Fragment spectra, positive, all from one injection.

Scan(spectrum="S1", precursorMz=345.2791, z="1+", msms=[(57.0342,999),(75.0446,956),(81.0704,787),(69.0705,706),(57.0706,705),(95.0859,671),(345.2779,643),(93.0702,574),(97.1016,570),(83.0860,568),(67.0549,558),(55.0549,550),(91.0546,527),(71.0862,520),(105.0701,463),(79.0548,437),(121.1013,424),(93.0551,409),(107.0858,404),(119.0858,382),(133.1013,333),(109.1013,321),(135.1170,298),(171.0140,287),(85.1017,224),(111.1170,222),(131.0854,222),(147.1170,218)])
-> Fragment formulas: 95.0859 C7H11+, 81.0704 C6H9+, 75.0446 C3H7O2+, 69.0705 C5H9+, 57.0706 C4H9+, 57.0342 C3H5O+. Ion formula probably C23H37O2+. (p = 0.89). Retention time: 10 s.

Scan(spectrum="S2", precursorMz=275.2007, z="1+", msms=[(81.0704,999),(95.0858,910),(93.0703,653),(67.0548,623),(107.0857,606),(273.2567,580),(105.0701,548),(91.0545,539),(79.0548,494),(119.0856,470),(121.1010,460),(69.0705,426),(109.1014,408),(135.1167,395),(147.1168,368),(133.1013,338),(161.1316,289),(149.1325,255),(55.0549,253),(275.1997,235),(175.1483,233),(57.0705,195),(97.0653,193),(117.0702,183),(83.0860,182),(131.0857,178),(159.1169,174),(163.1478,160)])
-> Composition C18H27O2+; not identified further. Likely class: Fatty Acyls. (p = 1.00). Retention time: 11 s.

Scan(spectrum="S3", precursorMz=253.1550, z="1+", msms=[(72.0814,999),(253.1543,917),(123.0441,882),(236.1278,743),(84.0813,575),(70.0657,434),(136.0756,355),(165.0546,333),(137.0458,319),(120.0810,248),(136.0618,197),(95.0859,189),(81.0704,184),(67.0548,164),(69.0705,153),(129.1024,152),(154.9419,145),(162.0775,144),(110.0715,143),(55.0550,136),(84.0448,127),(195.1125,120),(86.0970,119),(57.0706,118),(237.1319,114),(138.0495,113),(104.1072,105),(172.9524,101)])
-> Ion formula probably C13H21N2O3+. (p = 0.86). Retention time: 37 s.
Chance of each structure for C13H20N2O3 [M+H]+: 0.48 NCCCCNC(Cc1ccc(O)cc1)C(=O)O; 0.06 N-(4-aminobutyl)-3-(3,4-dihydroxyphenyl)propanimidic acid, NCCCCNC(=O)CCc1ccc(O)c(O)c1; 0.05 NCCCCNC(=O)C(O)Cc1ccc(O)cc1 (in silico); 0.41 none of these

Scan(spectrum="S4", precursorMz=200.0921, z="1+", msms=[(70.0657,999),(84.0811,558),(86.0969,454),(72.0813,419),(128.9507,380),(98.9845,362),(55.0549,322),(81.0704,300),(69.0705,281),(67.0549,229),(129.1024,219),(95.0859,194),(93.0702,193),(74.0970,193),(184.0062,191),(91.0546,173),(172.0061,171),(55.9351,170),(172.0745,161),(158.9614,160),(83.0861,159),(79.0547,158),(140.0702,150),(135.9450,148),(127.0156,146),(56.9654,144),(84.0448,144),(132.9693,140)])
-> Assigned ions: 86.0969 C5H12N+, 84.0811 C5H10N+, 70.0657 C4H8N+. Composition C9H14NO4+; not identified further. (p = 0.97). Retention time: 39 s.
Chance of each structure for C9H10O4 [M+NH4]+: 0.28 4-O-Methylphloracetophenone, COc1cc(O)c(C(C)=O)c(O)c1; 0.72 none of these

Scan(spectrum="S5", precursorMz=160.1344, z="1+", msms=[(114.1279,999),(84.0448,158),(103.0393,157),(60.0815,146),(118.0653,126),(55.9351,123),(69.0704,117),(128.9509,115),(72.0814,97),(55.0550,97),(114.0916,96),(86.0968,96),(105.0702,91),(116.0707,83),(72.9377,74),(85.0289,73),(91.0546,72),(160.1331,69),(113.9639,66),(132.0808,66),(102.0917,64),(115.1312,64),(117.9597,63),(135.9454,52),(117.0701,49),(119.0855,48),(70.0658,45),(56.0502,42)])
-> Composition C8H18NO2+; not identified further. Likely class: Carboxylic acids and derivatives. (p = 0.92). Retention time: 135 s.

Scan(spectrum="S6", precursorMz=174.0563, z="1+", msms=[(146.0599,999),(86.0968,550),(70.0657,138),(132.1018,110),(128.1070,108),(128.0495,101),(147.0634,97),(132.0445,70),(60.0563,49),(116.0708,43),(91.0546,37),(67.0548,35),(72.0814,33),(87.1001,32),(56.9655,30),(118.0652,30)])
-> Fragment formulas: 146.0599 C9H8NO+, 128.0495 C9H6N+. Composition C10H8NO2+; not identified further. (p = 0.99). Retention time: 138 s.
Chance of each structure: 0.09 N-Phenylmaleimide, O=C1C=CC(=O)N1c1ccccc1 as [M+H]+; 0.06 (2-oxo-2,3-dihydro-1H-indol-3-yl)acetic acid, O=C(O)CC1C(O)=Nc2ccccc21 as [M+H-H2O]+; 0.85 none of these

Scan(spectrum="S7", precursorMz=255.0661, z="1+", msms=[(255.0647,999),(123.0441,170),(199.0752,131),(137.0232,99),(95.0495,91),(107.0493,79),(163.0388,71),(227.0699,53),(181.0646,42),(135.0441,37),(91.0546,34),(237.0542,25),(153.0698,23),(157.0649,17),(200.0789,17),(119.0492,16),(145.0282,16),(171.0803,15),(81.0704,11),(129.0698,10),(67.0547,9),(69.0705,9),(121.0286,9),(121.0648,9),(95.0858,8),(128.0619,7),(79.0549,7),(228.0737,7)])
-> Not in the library, but it fragments like Dihydrodaidzein (O=C1c2ccc(O)cc2OCC1c1ccc(O)cc1) offset by -2.0157 = -H2. So [M+H]+ of C15H10O4. The scaffold is a hypothesis. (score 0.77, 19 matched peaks). Retention time: 149 s.

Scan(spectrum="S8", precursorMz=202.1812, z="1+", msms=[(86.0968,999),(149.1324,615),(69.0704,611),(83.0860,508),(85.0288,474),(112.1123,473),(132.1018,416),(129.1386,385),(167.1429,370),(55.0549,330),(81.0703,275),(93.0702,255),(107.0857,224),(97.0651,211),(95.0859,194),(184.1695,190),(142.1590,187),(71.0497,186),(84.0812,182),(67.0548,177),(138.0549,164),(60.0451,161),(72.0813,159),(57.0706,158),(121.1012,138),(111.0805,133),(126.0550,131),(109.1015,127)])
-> Composition C11H24NO2+; not identified further. (p = 0.92). Retention time: 149 s.

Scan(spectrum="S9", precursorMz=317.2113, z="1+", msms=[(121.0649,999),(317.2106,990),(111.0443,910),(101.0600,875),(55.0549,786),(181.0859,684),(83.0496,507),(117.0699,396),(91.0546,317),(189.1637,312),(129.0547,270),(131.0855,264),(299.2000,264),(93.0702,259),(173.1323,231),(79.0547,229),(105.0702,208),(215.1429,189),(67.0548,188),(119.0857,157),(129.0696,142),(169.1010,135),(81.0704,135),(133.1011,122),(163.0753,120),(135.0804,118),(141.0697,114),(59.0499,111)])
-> Main product ions: 181.0859 C10H13O3+, 121.0649 C8H9O+, 111.0443 C6H7O2+, 101.0600 C5H9O2+, 83.0496 C5H7O+, 55.0549 C4H7+. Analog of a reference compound (CCC=CCC(O)C=CC1C(O)CC2OC(=CCCCC(=O)O)CC21); mass difference -34.0055, -H2O2. Formula C20H28O3, [M+H]+. Treat the relationship as a lead only. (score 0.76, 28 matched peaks). Retention time: 151 s.

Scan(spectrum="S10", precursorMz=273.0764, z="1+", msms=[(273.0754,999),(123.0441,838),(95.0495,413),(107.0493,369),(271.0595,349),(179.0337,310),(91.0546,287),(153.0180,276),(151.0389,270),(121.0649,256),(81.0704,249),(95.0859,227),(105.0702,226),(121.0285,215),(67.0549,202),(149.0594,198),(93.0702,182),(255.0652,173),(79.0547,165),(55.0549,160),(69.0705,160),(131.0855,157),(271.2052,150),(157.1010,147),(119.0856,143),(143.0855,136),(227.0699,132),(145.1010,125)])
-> Ion C15H13O5+; neutral C15H12O5, RDBE 10; structure open. Retention time: 154 s.

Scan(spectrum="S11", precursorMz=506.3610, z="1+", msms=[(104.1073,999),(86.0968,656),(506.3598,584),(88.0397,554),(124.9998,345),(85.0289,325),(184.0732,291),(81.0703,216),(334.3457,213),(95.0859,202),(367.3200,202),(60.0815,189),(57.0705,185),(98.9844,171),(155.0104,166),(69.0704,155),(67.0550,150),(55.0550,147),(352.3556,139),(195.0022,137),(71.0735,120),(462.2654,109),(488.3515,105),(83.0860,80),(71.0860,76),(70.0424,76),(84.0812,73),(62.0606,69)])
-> Main product ions: 124.9998 C2H6O4P+, 104.1073 C5H14NO+, 88.0397 C3H6NO2+, 86.0968 C5H12N+. Ion formula probably C26H53NO6P+. Likely class: Glycerophospholipids. (p = 0.53). Retention time: 191 s.

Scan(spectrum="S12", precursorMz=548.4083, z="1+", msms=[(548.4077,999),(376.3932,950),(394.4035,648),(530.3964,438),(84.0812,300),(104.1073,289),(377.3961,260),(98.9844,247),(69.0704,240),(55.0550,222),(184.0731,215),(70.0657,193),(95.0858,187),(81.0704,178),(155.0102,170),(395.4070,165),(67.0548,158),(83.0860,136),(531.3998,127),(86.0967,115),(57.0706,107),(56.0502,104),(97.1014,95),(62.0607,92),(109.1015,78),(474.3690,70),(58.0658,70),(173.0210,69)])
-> [M+H]+ of LPE O-24:2, C29H58NO6P. (p = 0.91). Retention time: 200 s.

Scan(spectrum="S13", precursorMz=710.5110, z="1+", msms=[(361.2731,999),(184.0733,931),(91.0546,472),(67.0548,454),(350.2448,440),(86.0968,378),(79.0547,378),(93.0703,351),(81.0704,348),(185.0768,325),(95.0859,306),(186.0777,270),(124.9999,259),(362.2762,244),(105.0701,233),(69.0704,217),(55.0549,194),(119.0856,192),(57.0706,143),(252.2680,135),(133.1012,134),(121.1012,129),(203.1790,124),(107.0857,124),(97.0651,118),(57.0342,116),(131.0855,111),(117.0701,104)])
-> Composition C40H73NO7P+; not identified further. Likely class: Glycerophospholipids. (p = 0.96). Retention time: 228 s.

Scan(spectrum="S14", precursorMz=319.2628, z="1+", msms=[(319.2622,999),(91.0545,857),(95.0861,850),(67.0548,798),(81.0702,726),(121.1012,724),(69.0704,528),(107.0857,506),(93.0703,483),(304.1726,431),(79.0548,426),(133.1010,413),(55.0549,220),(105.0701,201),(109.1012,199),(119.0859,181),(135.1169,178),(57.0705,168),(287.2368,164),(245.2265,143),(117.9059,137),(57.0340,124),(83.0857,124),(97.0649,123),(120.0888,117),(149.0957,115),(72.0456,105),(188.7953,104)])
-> Composition C21H35O2+; not identified further. (p = 1.00). Retention time: 262 s.

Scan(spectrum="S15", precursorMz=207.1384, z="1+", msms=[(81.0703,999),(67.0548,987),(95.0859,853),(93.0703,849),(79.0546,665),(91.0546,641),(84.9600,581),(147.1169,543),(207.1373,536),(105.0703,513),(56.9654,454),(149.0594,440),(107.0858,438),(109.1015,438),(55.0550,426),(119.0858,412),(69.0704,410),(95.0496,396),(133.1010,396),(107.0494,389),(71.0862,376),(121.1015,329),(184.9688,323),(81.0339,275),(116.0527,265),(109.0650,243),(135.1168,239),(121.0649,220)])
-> Precursor ion composition C13H19O2+; no structure assigned. Retention time: 436 s.

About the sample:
Organism or sample type: Mus musculus
Instrument: Q Exactive Plus
Preparation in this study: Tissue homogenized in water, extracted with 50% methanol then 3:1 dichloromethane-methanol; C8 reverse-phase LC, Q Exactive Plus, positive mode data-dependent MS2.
Material: large intestine tissue
Time: 10 days of treatment
Intestine segment position: C
Health: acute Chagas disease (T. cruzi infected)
Treatment: vehicle
Dataset: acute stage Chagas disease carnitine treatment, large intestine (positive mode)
